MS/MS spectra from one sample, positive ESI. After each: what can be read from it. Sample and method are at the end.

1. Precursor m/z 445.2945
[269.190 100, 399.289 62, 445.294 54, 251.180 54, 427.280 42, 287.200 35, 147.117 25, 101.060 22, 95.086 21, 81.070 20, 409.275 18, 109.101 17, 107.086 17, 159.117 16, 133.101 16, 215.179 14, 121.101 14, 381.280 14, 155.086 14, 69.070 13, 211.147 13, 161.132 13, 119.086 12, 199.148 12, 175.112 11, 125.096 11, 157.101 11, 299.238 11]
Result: Composition C27H41O5+; not identified further. Confidence 0.99. It comes off at 312 s.
Peaks:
445.294: C27H41O5+ (precursor)
399.289: C26H39O3+ loss of CH2O2
299.238: C21H31O+ loss of C6H10O4
287.200: C19H27O2+ loss of C8H14O3
269.190: C19H25O+ loss of C8H16O4
251.180: C19H23+ loss of C8H18O5
215.179: C16H23+
211.147: C16H19+
199.148: C15H19+
175.112: C12H15O+
161.132: C12H17+
159.117: C12H15+
157.101: C12H13+
155.086: C12H11+
147.117: C11H15+
133.101: C10H13+
125.096: C8H13O+
119.086: C9H11+
109.101: C8H13+
107.086: C8H11+
101.060: C5H9O2+
95.086: C7H11+
81.070: C6H9+
69.070: C5H9+

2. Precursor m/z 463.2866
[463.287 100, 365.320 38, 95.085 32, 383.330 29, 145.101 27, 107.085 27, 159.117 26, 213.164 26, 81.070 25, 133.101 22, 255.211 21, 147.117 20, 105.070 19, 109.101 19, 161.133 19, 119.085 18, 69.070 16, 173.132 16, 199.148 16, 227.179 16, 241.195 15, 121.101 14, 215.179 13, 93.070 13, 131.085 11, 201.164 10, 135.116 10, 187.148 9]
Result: C27H43O4S+; most likely C27H46O6S as [M+H-2H2O]+. No structure assigned. Likely class: Steroids and steroid derivatives. Confidence 0.90. It comes off at 313 s.
Peaks:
463.287: C27H43O4S+ (precursor)
383.330: C27H43O+ loss of SO3
365.320: C27H41+ loss of H2O4S
255.211: C19H27+
241.195: C18H25+
227.179: C17H23+
215.179: C16H23+
213.164: C16H21+
201.164: C15H21+
199.148: C15H19+
187.148: C14H19+
173.132: C13H17+
161.133: C12H17+
159.117: C12H15+
147.117: C11H15+
145.101: C11H13+
135.116: C10H15+
133.101: C10H13+
131.085: C10H11+
119.085: C9H11+
109.101: C8H13+
107.085: C8H11+
105.070: C8H9+
95.085: C7H11+
93.070: C7H9+
81.070: C6H9+
69.070: C5H9+

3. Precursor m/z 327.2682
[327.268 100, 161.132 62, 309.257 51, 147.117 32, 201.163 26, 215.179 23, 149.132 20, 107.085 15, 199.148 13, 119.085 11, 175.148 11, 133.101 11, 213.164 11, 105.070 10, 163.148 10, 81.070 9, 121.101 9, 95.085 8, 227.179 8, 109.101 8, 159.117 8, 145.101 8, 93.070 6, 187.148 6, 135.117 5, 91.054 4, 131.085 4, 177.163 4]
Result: Composition C23H35O+; not identified further. Likely class: Steroids and steroid derivatives. Confidence 1.00. It comes off at 313 s.
Peaks:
327.268: C23H35O+ (precursor)
309.257: C23H33+ loss of H2O
227.179: C17H23+ loss of C6H12O
215.179: C16H23+ loss of C7H12O
213.164: C16H21+ loss of C7H14O
201.163: C15H21+ loss of C8H14O
199.148: C15H19+ loss of C8H16O
187.148: C14H19+ loss of C9H16O
177.163: C13H21+ loss of C10H14O
175.148: C13H19+ loss of C10H16O
163.148: C12H19+ loss of C11H16O
161.132: C12H17+ loss of C11H18O
159.117: C12H15+ loss of C11H20O
149.132: C11H17+ loss of C12H18O
147.117: C11H15+ loss of C12H20O
145.101: C11H13+ loss of C12H22O
135.117: C10H15+ loss of C13H20O
133.101: C10H13+ loss of C13H22O
131.085: C10H11+ loss of C13H24O
119.085: C9H11+
109.101: C8H13+
107.085: C8H11+
105.070: C8H9+
95.085: C7H11+
93.070: C7H9+
91.054: C7H7+
81.070: C6H9+
Structure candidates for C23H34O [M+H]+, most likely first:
C=C1C=CCC23CCC4C(CCC5CC(O)CCC54C)C2CCC13 0.07
C#CC(C)C1CCC2C3CC=C4CC(O)CCC4(C)C3CCC12C 0.06
CC1CC(O)CC2CCC3=C4CCC5CCCCC5C4=CCC3C12 0.03
something else 0.84

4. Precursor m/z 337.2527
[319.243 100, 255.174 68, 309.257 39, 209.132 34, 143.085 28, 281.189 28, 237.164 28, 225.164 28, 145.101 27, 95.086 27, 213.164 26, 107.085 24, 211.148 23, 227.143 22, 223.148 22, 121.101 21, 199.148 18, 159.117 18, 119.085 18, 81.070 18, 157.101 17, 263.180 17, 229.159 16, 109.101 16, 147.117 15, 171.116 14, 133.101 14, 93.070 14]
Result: Composition C24H33O+; not identified further. Confidence 0.90. It comes off at 314 s.
Peaks:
319.243: C24H31+ loss of H2O
309.257: C23H33+ loss of CO
281.189: C20H25O+ loss of C4H8
263.180: C20H23+ loss of C4H10O
255.174: C18H23O+ loss of C6H10
237.164: C18H21+ loss of C6H12O
229.159: C16H21O+ loss of C8H12
227.143: C16H19O+ loss of C8H14
225.164: C17H21+ loss of C7H12O
223.148: C17H19+ loss of C7H14O
213.164: C16H21+ loss of C8H12O
211.148: C16H19+ loss of C8H14O
209.132: C16H17+ loss of C8H16O
199.148: C15H19+ loss of C9H14O
171.116: C13H15+ loss of C11H18O
159.117: C12H15+ loss of C12H18O
157.101: C12H13+ loss of C12H20O
147.117: C11H15+ loss of C13H18O
145.101: C11H13+ loss of C13H20O
143.085: C11H11+ loss of C13H22O
133.101: C10H13+
119.085: C9H11+
109.101: C8H13+
107.085: C8H11+
95.086: C7H11+
93.070: C7H9+
81.070: C6H9+

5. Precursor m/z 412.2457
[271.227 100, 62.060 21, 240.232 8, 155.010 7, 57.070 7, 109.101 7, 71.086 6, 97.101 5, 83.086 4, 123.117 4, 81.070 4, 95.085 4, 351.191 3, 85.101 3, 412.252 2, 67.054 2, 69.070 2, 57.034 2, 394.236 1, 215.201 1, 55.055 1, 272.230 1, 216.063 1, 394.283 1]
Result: Lipid: LPE 13:0 (C18H38NO7P, [M+H]+). It comes off at 314 s.
Peaks:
271.227: C16H31O3+ loss of C2H8NO4P
240.232: C15H30NO+ loss of C3H9O6P
155.010: C3H8O5P+
123.117: C9H15+
109.101: C8H13+
97.101: C7H13+
83.086: C6H11+
81.070: C6H9+
71.086: C5H11+
62.060: C2H8NO+
57.070: C4H9+

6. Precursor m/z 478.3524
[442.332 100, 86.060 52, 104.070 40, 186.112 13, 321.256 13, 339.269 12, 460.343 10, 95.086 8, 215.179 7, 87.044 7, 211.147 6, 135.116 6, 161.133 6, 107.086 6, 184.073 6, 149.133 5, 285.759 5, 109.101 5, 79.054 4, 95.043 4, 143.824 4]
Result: C28H48NO5+; most likely C28H47NO5 as [M+H]+. No structure assigned. Confidence 0.93. It comes off at 315 s.
Peaks:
460.343: C28H46NO4+ loss of H2O
442.332: C28H44NO3+ loss of 2 H2O
215.179: C16H23+
186.112: C9H16NO3+
161.133: C12H17+
149.133: C11H17+
135.116: C10H15+
109.101: C8H13+
107.086: C8H11+
104.070: C4H10NO2+
95.086: C7H11+
87.044: C4H7O2+
86.060: C4H8NO+
79.054: C6H7+
Structure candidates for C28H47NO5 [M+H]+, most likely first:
CC(CCC(=O)NCCCC(=O)O)C1CCC2C3CCC4CC(O)CCC4(C)C3CC(O)C12C (in silico) 0.12
something else 0.88

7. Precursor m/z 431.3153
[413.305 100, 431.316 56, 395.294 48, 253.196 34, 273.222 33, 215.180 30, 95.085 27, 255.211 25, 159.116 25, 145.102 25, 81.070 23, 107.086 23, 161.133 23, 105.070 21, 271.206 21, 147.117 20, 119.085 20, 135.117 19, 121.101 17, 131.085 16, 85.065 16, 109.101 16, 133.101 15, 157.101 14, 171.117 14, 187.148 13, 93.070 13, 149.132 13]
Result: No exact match. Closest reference: Deoxycholic acid, CC(CCC(=O)O)C1CCC2C3CCC4CC(O)CCC4(C)C3CC(O)C12C ([M+H-H2O]+ 375.2894), shifted by +56.0262 (+C3H4O). That gives C27H43O4+. The link is tentative. It comes off at 316 s.
Peaks:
431.316: C27H43O4+ (precursor)
413.305: C27H41O3+ loss of H2O
395.294: C27H39O2+ loss of 2 H2O
271.206: C19H27O+ loss of C8H16O3
215.180: C16H23+
187.148: C14H19+
171.117: C13H15+
161.133: C12H17+
159.116: C12H15+
157.101: C12H13+
149.132: C11H17+
147.117: C11H15+
145.102: C11H13+
135.117: C10H15+
133.101: C10H13+
131.085: C10H11+
119.085: C9H11+
109.101: C8H13+
107.086: C8H11+
105.070: C8H9+
95.085: C7H11+
93.070: C7H9+
85.065: C5H9O+
81.070: C6H9+

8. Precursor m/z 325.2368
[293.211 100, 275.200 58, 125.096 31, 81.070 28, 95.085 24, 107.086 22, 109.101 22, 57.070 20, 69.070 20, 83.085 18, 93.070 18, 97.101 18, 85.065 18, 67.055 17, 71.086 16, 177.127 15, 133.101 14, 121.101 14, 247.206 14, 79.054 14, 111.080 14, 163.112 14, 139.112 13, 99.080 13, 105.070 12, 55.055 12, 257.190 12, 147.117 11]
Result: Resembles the [M+H-H2O]+ spectrum of FA 18:2;O3 (m/z 311.2217); the precursor differs by +CH2. That gives C19H33O4+. Suggests one more CH2 (methylated form or homolog). The scaffold is a hypothesis. It comes off at 316 s.
Peaks:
293.211: C18H29O3+ loss of CH4O
275.200: C18H27O2+ loss of CH6O2
257.190: C18H25O+ loss of CH8O3
177.127: C12H17O+ loss of C7H16O3
163.112: C11H15O+ loss of C8H18O3
147.117: C11H15+ loss of C8H18O4
139.112: C9H15O+ loss of C10H18O3
133.101: C10H13+ loss of C9H20O4
125.096: C8H13O+
111.080: C7H11O+
109.101: C8H13+
107.086: C8H11+
105.070: C8H9+
97.101: C7H13+
95.085: C7H11+
93.070: C7H9+
83.085: C6H11+
81.070: C6H9+
79.054: C6H7+
69.070: C5H9+
67.055: C5H7+
55.055: C4H7+

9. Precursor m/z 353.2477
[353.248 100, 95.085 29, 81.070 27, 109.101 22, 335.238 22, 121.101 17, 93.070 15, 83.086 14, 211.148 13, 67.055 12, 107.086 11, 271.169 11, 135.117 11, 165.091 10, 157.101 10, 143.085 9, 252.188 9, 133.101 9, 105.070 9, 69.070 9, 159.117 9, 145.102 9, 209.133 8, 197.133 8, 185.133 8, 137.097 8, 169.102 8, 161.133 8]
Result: Composition C24H33O2+; not identified further. Confidence 1.00. It comes off at 317 s.
Peaks:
353.248: C24H33O2+ (precursor)
335.238: C24H31O+ loss of H2O
271.169: C18H23O2+ loss of C6H10
211.148: C16H19+ loss of C8H14O2
209.133: C16H17+ loss of C8H16O2
165.091: C10H13O2+ loss of C14H20
161.133: C12H17+ loss of C12H16O2
159.117: C12H15+ loss of C12H18O2
157.101: C12H13+ loss of C12H20O2
145.102: C11H13+
143.085: C11H11+
137.097: C9H13O+
135.117: C10H15+
133.101: C10H13+
109.101: C8H13+
107.086: C8H11+
105.070: C8H9+
95.085: C7H11+
93.070: C7H9+
83.086: C6H11+
81.070: C6H9+
69.070: C5H9+
67.055: C5H7+

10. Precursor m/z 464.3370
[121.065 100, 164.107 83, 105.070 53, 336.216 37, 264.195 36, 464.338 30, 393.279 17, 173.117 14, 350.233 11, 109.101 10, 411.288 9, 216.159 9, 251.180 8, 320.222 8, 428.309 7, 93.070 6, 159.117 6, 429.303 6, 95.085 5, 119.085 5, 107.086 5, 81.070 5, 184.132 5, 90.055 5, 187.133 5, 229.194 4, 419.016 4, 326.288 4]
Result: Composition C27H46NO5+; not identified further. Confidence 0.91. It comes off at 319 s.
Peaks:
464.338: C27H46NO5+ (precursor)
411.288: C27H39O3+ loss of 2 H2O + NH3
393.279: C27H37O2+ loss of H9NO3
350.233: C20H32NO4+ loss of C7H14O
336.216: C19H30NO4+ loss of C8H16O
320.222: C19H30NO3+ loss of C8H16O2
264.195: C16H26NO2+
251.180: C19H23+
229.194: C17H25+
216.159: C11H22NO3+
187.133: C10H19O3+
184.132: C10H18NO2+
173.117: C9H17O3+
164.107: C10H14NO+
159.117: C12H15+
121.065: C8H9O+
119.085: C9H11+
109.101: C8H13+
107.086: C8H11+
105.070: C8H9+
95.085: C7H11+
93.070: C7H9+
90.055: C3H8NO2+
81.070: C6H9+

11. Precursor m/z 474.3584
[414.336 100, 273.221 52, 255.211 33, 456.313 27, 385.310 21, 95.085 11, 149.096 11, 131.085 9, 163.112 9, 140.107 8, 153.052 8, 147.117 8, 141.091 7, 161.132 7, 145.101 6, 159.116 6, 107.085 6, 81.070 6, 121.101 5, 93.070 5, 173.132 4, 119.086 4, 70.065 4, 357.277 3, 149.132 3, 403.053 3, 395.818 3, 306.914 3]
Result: Composition C29H48NO4+; not identified further. Likely class: Steroids and steroid derivatives. Confidence 1.00. It comes off at 319 s.
Peaks:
414.336: C27H44NO2+ loss of C2H4O2
385.310: C26H41O2+ loss of C3H7NO2
273.221: C19H29O+
255.211: C19H27+
173.132: C13H17+
163.112: C11H15O+
161.132: C12H17+
159.116: C12H15+
149.096: C10H13O+
147.117: C11H15+
145.101: C11H13+
141.091: C8H13O2+
140.107: C8H14NO+
131.085: C10H11+
107.085: C8H11+
95.085: C7H11+
93.070: C7H9+
81.070: C6H9+

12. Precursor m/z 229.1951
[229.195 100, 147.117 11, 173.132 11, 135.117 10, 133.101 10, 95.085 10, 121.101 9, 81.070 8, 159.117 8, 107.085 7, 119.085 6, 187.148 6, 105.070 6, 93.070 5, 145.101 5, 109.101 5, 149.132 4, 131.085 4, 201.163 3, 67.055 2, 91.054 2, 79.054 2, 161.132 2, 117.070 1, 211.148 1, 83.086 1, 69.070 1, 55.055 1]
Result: Composition C17H25+; not identified further. Confidence 0.99. It comes off at 321 s.
Peaks:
229.195: C17H25+ (precursor)
201.163: C15H21+ loss of C2H4
187.148: C14H19+ loss of C3H6
173.132: C13H17+ loss of C4H8
161.132: C12H17+ loss of C5H8
159.117: C12H15+ loss of C5H10
149.132: C11H17+ loss of C6H8
147.117: C11H15+ loss of C6H10
145.101: C11H13+ loss of C6H12
135.117: C10H15+ loss of C7H10
133.101: C10H13+ loss of C7H12
131.085: C10H11+ loss of C7H14
119.085: C9H11+ loss of C8H14
117.070: C9H9+ loss of C8H16
109.101: C8H13+ loss of C9H12
107.085: C8H11+ loss of C9H14
105.070: C8H9+ loss of C9H16
95.085: C7H11+ loss of C10H14
93.070: C7H9+ loss of C10H16
91.054: C7H7+ loss of C10H18
83.086: C6H11+ loss of C11H14
81.070: C6H9+ loss of C11H16
79.054: C6H7+ loss of C11H18
69.070: C5H9+ loss of C12H16
67.055: C5H7+ loss of C12H18
55.055: C4H7+ loss of C13H18

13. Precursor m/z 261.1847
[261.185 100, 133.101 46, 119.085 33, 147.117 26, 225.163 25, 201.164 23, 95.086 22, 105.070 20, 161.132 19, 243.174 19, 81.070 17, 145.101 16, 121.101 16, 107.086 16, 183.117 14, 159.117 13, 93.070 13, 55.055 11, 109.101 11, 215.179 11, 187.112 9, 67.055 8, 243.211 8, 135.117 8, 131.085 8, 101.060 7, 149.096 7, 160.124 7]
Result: Composition C17H25O2+; not identified further. Confidence 1.00. It comes off at 324 s.
Peaks:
261.185: C17H25O2+ (precursor)
243.174: C17H23O+ loss of H2O
225.163: C17H21+ loss of 2 H2O
215.179: C16H23+ loss of CH2O2
201.164: C15H21+ loss of C2H4O2
187.112: C13H15O+ loss of C4H10O
183.117: C14H15+ loss of C3H10O2
161.132: C12H17+ loss of C5H8O2
160.124: C12H16+•
159.117: C12H15+ loss of C5H10O2
149.096: C10H13O+ loss of C7H12O
147.117: C11H15+ loss of C6H10O2
145.101: C11H13+ loss of C6H12O2
135.117: C10H15+ loss of C7H10O2
133.101: C10H13+ loss of C7H12O2
131.085: C10H11+ loss of C7H14O2
119.085: C9H11+ loss of C8H14O2
109.101: C8H13+ loss of C9H12O2
107.086: C8H11+ loss of C9H14O2
105.070: C8H9+ loss of C9H16O2
101.060: C5H9O2+ loss of C12H16
95.086: C7H11+ loss of C10H14O2
93.070: C7H9+ loss of C10H16O2
81.070: C6H9+ loss of C11H16O2
67.055: C5H7+ loss of C12H18O2
55.055: C4H7+

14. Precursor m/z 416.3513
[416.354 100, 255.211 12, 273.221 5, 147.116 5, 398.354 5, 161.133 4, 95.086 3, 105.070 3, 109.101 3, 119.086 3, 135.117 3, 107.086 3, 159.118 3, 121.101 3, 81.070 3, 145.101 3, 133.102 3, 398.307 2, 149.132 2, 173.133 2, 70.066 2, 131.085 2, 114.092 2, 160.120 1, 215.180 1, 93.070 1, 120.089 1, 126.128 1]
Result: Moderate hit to Tomatidine, CC1CCC2(NC1)OC1CC3C4CCC5CC(O)CCC5(C)C4CCC3(C)C1C2C; C27H45NO2 as [M+H]+. The formula is firmer than the structure. It comes off at 326 s.
Peaks:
416.354: C27H46NO2+ (precursor)
273.221: C19H29O+ loss of C8H17NO
255.211: C19H27+ loss of C8H19NO2
215.180: C16H23+
173.133: C13H17+
161.133: C12H17+
159.118: C12H15+
149.132: C11H17+
147.116: C11H15+
145.101: C11H13+
135.117: C10H15+
133.102: C10H13+
131.085: C10H11+
126.128: C8H16N+
119.086: C9H11+
114.092: C6H12NO+
109.101: C8H13+
107.086: C8H11+
105.070: C8H9+
95.086: C7H11+
93.070: C7H9+
81.070: C6H9+
70.066: C4H8N+

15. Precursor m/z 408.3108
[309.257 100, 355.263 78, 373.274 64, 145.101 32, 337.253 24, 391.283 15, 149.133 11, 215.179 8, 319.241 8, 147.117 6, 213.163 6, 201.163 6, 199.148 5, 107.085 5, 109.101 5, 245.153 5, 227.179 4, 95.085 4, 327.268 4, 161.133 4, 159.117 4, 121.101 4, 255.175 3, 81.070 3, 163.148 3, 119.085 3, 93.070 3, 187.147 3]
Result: [M+NH4]+ of C24H38O4. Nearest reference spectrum 12-Ketolithocholic acid, CC(CCC(=O)O)C1CCC2C3CCC4CC(O)CCC4(C)C3CC(=O)C12C; the fit is partial, so an isomer is as likely. Belongs to Lipids and lipid-like molecules > Steroids and steroid derivatives. It comes off at 327 s.
Peaks:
391.283: C24H39O4+ loss of NH3
373.274: C24H37O3+ loss of H2O + NH3
355.263: C24H35O2+ loss of 2 H2O + NH3
337.253: C24H33O+ loss of H9NO3
309.257: C23H33+ loss of CH9NO4
215.179: C16H23+ loss of C8H19NO4
213.163: C16H21+ loss of C8H21NO4
201.163: C15H21+
199.148: C15H19+
187.147: C14H19+
163.148: C12H19+
161.133: C12H17+
159.117: C12H15+
149.133: C11H17+
147.117: C11H15+
145.101: C11H13+
119.085: C9H11+
109.101: C8H13+
107.085: C8H11+
95.085: C7H11+
93.070: C7H9+
81.070: C6H9+

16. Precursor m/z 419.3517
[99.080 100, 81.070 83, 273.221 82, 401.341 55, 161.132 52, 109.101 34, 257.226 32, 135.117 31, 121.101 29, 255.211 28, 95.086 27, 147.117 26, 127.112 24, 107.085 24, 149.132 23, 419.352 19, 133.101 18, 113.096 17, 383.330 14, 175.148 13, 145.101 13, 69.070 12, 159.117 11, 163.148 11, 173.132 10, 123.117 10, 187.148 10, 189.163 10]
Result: Composition C27H47O3+; not identified further. Confidence 1.00. It comes off at 328 s.
Peaks:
419.352: C27H47O3+ (precursor)
401.341: C27H45O2+ loss of H2O
383.330: C27H43O+ loss of 2 H2O
273.221: C19H29O+ loss of C8H18O2
257.226: C19H29+ loss of C8H18O3
189.163: C14H21+
187.148: C14H19+
175.148: C13H19+
173.132: C13H17+
163.148: C12H19+
161.132: C12H17+
159.117: C12H15+
149.132: C11H17+
147.117: C11H15+
145.101: C11H13+
135.117: C10H15+
133.101: C10H13+
127.112: C8H15O+
123.117: C9H15+
113.096: C7H13O+
109.101: C8H13+
107.085: C8H11+
99.080: C6H11O+
95.086: C7H11+
81.070: C6H9+
69.070: C5H9+

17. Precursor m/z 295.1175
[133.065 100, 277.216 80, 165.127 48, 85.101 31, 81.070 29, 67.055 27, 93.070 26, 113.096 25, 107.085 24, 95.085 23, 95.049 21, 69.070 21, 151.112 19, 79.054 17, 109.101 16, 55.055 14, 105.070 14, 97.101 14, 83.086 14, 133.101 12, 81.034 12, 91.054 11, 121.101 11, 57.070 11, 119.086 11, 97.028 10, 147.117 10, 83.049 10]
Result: Composition C15H19O6+; not identified further. Confidence 0.95. It comes off at 335 s.
Peaks:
165.127: C11H17O+ loss of C4H2O5
151.112: C10H15O+ loss of C5H4O5
147.117: C11H15+ loss of C4H4O6
133.101: C10H13+ loss of C5H6O6
133.065: C9H9O+ loss of C6H10O5
119.086: C9H11+ loss of C6H8O6
113.096: C7H13O+ loss of C8H6O5
109.101: C8H13+ loss of C7H6O6
107.085: C8H11+ loss of C7H8O6
105.070: C8H9+ loss of C7H10O6
97.101: C7H13+ loss of C8H6O6
97.028: C5H5O2+ loss of C10H14O4
95.085: C7H11+
95.049: C6H7O+
93.070: C7H9+
91.054: C7H7+
85.101: C6H13+
83.086: C6H11+
83.049: C5H7O+
81.070: C6H9+
81.034: C5H5O+
79.054: C6H7+
69.070: C5H9+
67.055: C5H7+
57.070: C4H9+
55.055: C4H7+

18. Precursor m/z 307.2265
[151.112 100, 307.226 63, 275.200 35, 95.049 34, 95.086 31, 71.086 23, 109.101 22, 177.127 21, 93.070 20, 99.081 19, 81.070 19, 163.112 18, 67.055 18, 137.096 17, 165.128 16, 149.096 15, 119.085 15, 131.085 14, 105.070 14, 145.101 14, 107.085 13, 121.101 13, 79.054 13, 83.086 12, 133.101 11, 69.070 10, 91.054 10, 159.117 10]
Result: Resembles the [M+H-H2O]+ spectrum of FA 18:3;O2 (m/z 293.2111); the precursor differs by +CH2. That gives C19H31O3+. Probably one more CH2 (methylated form or homolog); the site is not known. Treat the relationship as a lead only. It comes off at 336 s.
Peaks:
307.226: C19H31O3+ (precursor)
275.200: C18H27O2+ loss of CH4O
177.127: C12H17O+ loss of C7H14O2
165.128: C11H17O+ loss of C8H14O2
163.112: C11H15O+ loss of C8H16O2
159.117: C12H15+ loss of C7H16O3
151.112: C10H15O+ loss of C9H16O2
149.096: C10H13O+ loss of C9H18O2
145.101: C11H13+ loss of C8H18O3
137.096: C9H13O+ loss of C10H18O2
133.101: C10H13+ loss of C9H18O3
131.085: C10H11+ loss of C9H20O3
119.085: C9H11+ loss of C10H20O3
109.101: C8H13+ loss of C11H18O3
107.085: C8H11+
105.070: C8H9+
99.081: C6H11O+
95.086: C7H11+
95.049: C6H7O+
93.070: C7H9+
91.054: C7H7+
83.086: C6H11+
81.070: C6H9+
79.054: C6H7+
71.086: C5H11+
69.070: C5H9+
67.055: C5H7+

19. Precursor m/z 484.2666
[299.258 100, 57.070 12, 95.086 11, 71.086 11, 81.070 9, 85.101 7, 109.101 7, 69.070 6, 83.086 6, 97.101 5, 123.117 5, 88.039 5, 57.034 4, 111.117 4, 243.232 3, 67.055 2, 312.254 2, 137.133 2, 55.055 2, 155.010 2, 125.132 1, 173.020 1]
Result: Composition C21H43NO9P+; not identified further. Likely class: Glycerophospholipids. Confidence 1.00. It comes off at 337 s.
Peaks:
299.258: C18H35O3+ loss of C3H8NO6P
123.117: C9H15+
109.101: C8H13+
97.101: C7H13+
95.086: C7H11+
88.039: C3H6NO2+
85.101: C6H13+
83.086: C6H11+
81.070: C6H9+
71.086: C5H11+
69.070: C5H9+
57.070: C4H9+
57.034: C3H5O+

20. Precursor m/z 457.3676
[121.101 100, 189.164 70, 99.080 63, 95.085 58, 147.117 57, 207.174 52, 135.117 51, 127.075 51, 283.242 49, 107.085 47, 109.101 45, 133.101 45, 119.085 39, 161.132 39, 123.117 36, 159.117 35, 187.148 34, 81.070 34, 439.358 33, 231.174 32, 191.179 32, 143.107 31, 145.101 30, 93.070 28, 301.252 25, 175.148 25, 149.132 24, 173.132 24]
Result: C30H48O3, [M+H]+: Ursolic acid or an isomer (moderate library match). CC1CCC2(C(=O)O)CCC3(C)C(=CCC4C5(C)CCC(O)C(C)(C)C5CCC43C)C2C1C. Belongs to Prenol lipids. It comes off at 338 s.
Peaks:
191.179: C14H23+
189.164: C14H21+
187.148: C14H19+
175.148: C13H19+
173.132: C13H17+
161.132: C12H17+
159.117: C12H15+
149.132: C11H17+
147.117: C11H15+
145.101: C11H13+
135.117: C10H15+
133.101: C10H13+
123.117: C9H15+
119.085: C9H11+
109.101: C8H13+
107.085: C8H11+
95.085: C7H11+
93.070: C7H9+
81.070: C6H9+

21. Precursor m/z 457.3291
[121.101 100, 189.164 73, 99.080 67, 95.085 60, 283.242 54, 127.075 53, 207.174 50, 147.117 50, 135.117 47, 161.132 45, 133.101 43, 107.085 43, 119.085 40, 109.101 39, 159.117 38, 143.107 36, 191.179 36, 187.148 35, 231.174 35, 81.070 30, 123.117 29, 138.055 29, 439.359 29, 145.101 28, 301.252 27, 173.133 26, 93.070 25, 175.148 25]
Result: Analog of 2a-Acetoxy-3,22-stictandione (CC(=O)OC1CC2(C)C(CCC3(C)C2CCC2C4(C)CCC(C)(C)C(=O)C4CCC23C)C(C)(C)C1=O); mass difference -42.0470, -C3H6. Likely C29H44O4, observed as [M+H]+. Treat the relationship as a lead only. It comes off at 340 s.
Peaks:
207.174: C14H23O+
191.179: C14H23+
189.164: C14H21+
187.148: C14H19+
175.148: C13H19+
173.133: C13H17+
161.132: C12H17+
159.117: C12H15+
147.117: C11H15+
145.101: C11H13+
135.117: C10H15+
133.101: C10H13+
123.117: C9H15+
119.085: C9H11+
109.101: C8H13+
107.085: C8H11+
99.080: C6H11O+
95.085: C7H11+
93.070: C7H9+
81.070: C6H9+

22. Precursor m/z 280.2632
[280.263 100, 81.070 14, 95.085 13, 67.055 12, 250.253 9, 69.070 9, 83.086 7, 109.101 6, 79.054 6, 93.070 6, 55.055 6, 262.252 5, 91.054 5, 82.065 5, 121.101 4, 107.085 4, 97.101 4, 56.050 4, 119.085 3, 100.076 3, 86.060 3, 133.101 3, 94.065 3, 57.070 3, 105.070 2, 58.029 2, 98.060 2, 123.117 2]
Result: Composition C18H34NO+; not identified further. Confidence 0.99. It comes off at 345 s.
Peaks:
280.263: C18H34NO+ (precursor)
250.253: C17H32N+ loss of CH2O
133.101: C10H13+ loss of C8H21NO
123.117: C9H15+ loss of C9H19NO
119.085: C9H11+ loss of C9H23NO
109.101: C8H13+ loss of C10H21NO
107.085: C8H11+ loss of C10H23NO
105.070: C8H9+ loss of C10H25NO
100.076: C5H10NO+ loss of C13H24
98.060: C5H8NO+ loss of C13H26
97.101: C7H13+ loss of C11H21NO
95.085: C7H11+ loss of C11H23NO
94.065: C6H8N+ loss of C12H26O
93.070: C7H9+ loss of C11H25NO
91.054: C7H7+ loss of C11H27NO
86.060: C4H8NO+ loss of C14H26
83.086: C6H11+ loss of C12H23NO
82.065: C5H8N+ loss of C13H26O
81.070: C6H9+ loss of C12H25NO
79.054: C6H7+
69.070: C5H9+
67.055: C5H7+
58.029: C2H4NO+
57.070: C4H9+
56.050: C3H6N+
55.055: C4H7+

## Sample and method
Source given for the study: environmental samples
Acquired on: Q Exactive
Preparation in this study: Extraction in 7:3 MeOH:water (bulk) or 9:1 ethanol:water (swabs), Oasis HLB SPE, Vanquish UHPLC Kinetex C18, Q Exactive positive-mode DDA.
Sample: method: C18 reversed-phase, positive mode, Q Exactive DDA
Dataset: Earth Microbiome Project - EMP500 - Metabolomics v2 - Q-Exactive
